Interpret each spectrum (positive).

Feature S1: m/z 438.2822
83.085:4.1 <C6H11+>
109.101:39.0 <C8H13+>
111.116:16.4 <C8H15+>
127.111:100.0 <C8H15O+>
129.126:19.3 <C8H17O+>
149.022:4.3 <C8H5O3+>
Identity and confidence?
Best ion formula, uncertain: C24H40NO6+. (p = 0.85). It comes off at 9.9 min.

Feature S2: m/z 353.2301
81.070:11.3 <C6H9+>
93.069:9.2 <C7H9+>
95.085:14.9 <C7H11+>
107.085:10.3 <C8H11+>
109.100:9.7 <C8H13+>
111.080:13.8 <C7H11O+>
119.085:7.1 <C9H11+>
121.100:9.3 <C9H13+>
123.116:7.1 <C9H15+>
131.085:9.7 <C10H11+>
135.080:40.2 <C9H11O+>
137.059:12.3 <C8H9O2+>
145.100:7.5 <C11H13+>
149.095:22.3 <C10H13O+>
159.116:7.5 <C12H15+>
163.074:60.7
215.178:9.5
229.194:7.2 <C17H25+>
247.204:14.5
257.188:12.4 <C18H25O+ (C2H8O4 lost)>
275.199:100.0 <C18H27O2+ (C2H6O3 lost)>
293.210:8.5 <C18H29O3+ (C2H4O2 lost)>
What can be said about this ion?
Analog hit: FA 18:2;O3 | [M+H-H2O]+ | delta +42.0106 | +C2H2O. That gives C20H33O5+. The formula is firmer than the structure. It comes off at 9.9 min.

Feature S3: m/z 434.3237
93.069:3.0
112.111:100.0 <C7H14N+>
177.126:2.9
398.304:3.8
416.314:23.2 <C26H42NO3+ (H2O lost)>
434.324:65.2 <C26H44NO4+ (precursor)>
Best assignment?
The ion is C26H44NO4+. Likely class: Steroids and steroid derivatives. (p = 1.00). It comes off at 9.9 min.

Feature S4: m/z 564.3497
81.070:7.6 <C6H9+>
93.069:6.9 <C7H9+>
95.085:10.1 <C7H11+>
107.085:10.6 <C8H11+>
108.080:6.8 <C7H10N+>
109.064:16.0 <C7H9O+>
133.100:5.5 <C10H13+>
134.096:6.6 <C9H12N+>
135.080:33.2 <C9H11O+>
145.100:9.4 <C11H13+>
147.116:6.3 <C11H15+>
152.106:10.4 <C9H14NO+>
163.111:11.6 <C11H15O+>
180.101:34.8 <C10H14NO2+>
191.105:13.8 <C12H15O2+>
199.147:7.1 <C15H19+>
208.132:6.2 <C12H18NO2+>
217.158:8.8 <C15H21O+>
236.127:48.2 <C13H18NO3+>
257.188:13.0 <C18H25O+>
275.199:21.0 <C18H27O2+>
528.329:100.0 <C31H46NO6+ (2 H2O lost)>
Identity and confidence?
The ion is C31H50NO8+. (p = 0.98). It comes off at 9.9 min.

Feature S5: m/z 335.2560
81.069:45.2 <C6H9+>
85.064:23.4 <C5H9O+>
93.069:29.8 <C7H9+>
95.085:58.6 <C7H11+>
99.080:31.2 <C6H11O+>
107.085:31.6 <C8H11+>
109.100:24.4 <C8H13+>
111.080:100.0 <C7H11O+>
119.085:31.8 <C9H11+>
121.100:25.8 <C9H13+>
123.080:21.6 <C8H11O+>
123.116:27.7 <C9H15+>
133.100:22.3 <C10H13+>
135.079:27.6 <C9H11O+>
137.095:20.8 <C9H13O+>
147.116:22.8 <C11H15+>
151.111:24.1 <C10H15O+>
159.116:18.8 <C12H15+>
161.131:36.5 <C12H17+>
299.236:15.1 <C21H31O+ (2 H2O lost)>
317.245:22.9 <C21H33O2+ (H2O lost)>
335.257:36.6 <C21H35O3+ (precursor)>
What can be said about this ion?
The ion is C21H35O3+. Possibly formed in the source. (p = 1.00). It comes off at 9.9 min.

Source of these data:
Source given for the study: environmental samples
Mass spectrometer: Q Exactive
Preparation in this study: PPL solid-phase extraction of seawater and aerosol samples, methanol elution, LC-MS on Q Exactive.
Time: bloom 2A
Extract: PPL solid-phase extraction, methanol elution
Data set: IIN - MART2018 Sea Spray Aerosol
Tags: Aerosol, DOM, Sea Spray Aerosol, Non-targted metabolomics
